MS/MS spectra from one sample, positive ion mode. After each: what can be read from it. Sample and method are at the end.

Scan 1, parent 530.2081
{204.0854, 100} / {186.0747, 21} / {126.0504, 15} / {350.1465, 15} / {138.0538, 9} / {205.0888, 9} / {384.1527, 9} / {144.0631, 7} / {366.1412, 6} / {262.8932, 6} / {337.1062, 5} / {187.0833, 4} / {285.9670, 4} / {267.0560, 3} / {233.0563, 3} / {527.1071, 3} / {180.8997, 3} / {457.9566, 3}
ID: C20H36NO15+; most likely C20H35NO15 as [M+H]+. No structure assigned. tR 16 s.
Ranked candidates for C20H35NO15 [M+H]+: globo-H, CC(=O)NC1C(O)OC(CO)C(O)C1OC1OC(CO)C(O)C(O)C1OC1OC(C)C(O)C(O)C1O: 0.09; alpha-Fucp-(1->3)-GlcpNAc-(1->6)-Manp, CC(=O)NC1C(OCC2OC(O)C(O)C(O)C2O)OC(CO)C(O)C1OC1OC(C)C(O)C(O)C1O: 0.04; not listed: 0.87
Annotated peaks: 138.0538 C7H8NO2+; 186.0747 C8H12NO4+; 204.0854 C8H14NO5+; 350.1465 C14H24NO9+; 366.1412 C14H24NO10+

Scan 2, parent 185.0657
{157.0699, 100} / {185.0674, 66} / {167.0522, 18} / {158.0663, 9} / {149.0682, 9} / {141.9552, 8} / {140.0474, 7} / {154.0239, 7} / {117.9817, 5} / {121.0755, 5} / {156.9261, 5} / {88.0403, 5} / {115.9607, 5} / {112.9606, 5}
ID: Composition C6H9N4O3+; not identified further. May be an in-source fragment. tR 24 s.
Annotated peaks: 88.0403 C3H6NO2+ (loss of C3H3N3O); 154.0239 C5H4N3O3+ (loss of CH5N); 157.0699 C5H9N4O2+ (loss of CO); 185.0674 C6H9N4O3+ precursor

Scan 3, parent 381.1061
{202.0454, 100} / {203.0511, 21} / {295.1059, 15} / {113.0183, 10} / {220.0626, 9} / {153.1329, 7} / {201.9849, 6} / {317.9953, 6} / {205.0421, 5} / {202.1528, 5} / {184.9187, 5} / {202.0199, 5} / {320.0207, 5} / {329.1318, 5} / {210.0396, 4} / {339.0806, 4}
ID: Composition C18H18N2NaO6+; not identified further. Likely class: Benzene and substituted derivatives. tR 122 s.
Annotated peaks: 202.0454 C9H9NNaO3+; 205.0421 C4H10N2NaO6+; 210.0396 C9H8NO5+; 339.0806 C17H16NaO6+ (loss of CH2N2)

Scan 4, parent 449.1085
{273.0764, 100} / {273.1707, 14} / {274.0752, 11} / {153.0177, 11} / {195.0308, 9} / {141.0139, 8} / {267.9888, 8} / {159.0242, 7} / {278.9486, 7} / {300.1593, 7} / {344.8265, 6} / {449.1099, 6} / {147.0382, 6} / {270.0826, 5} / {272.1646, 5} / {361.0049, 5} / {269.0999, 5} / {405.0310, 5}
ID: Composition C21H21O11+; not identified further. tR 167 s.
Annotated peaks: 153.0177 C7H5O4+; 269.0999 C13H17O6+; 273.0764 C15H13O5+; 449.1099 C21H21O11+ precursor

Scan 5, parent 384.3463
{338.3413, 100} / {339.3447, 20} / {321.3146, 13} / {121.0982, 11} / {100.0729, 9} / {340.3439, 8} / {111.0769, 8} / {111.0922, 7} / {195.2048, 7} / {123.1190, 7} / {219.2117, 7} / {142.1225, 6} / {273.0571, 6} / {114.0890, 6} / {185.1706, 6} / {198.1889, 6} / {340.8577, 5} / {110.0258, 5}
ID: Composition C23H46NO3+; not identified further. tR 328 s.
Annotated peaks: 142.1225 C8H16NO+; 321.3146 C22H41O+ (loss of CH5NO2); 338.3413 C22H44NO+ (loss of CH2O2)

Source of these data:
Source: Homo sapiens
Acquired on: maXis
Study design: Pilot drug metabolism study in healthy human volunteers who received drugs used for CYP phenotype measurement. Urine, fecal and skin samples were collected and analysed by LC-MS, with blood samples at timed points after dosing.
This injection: clinical group: healthy; material: urine
Data set: DrugMetabolism
Accession: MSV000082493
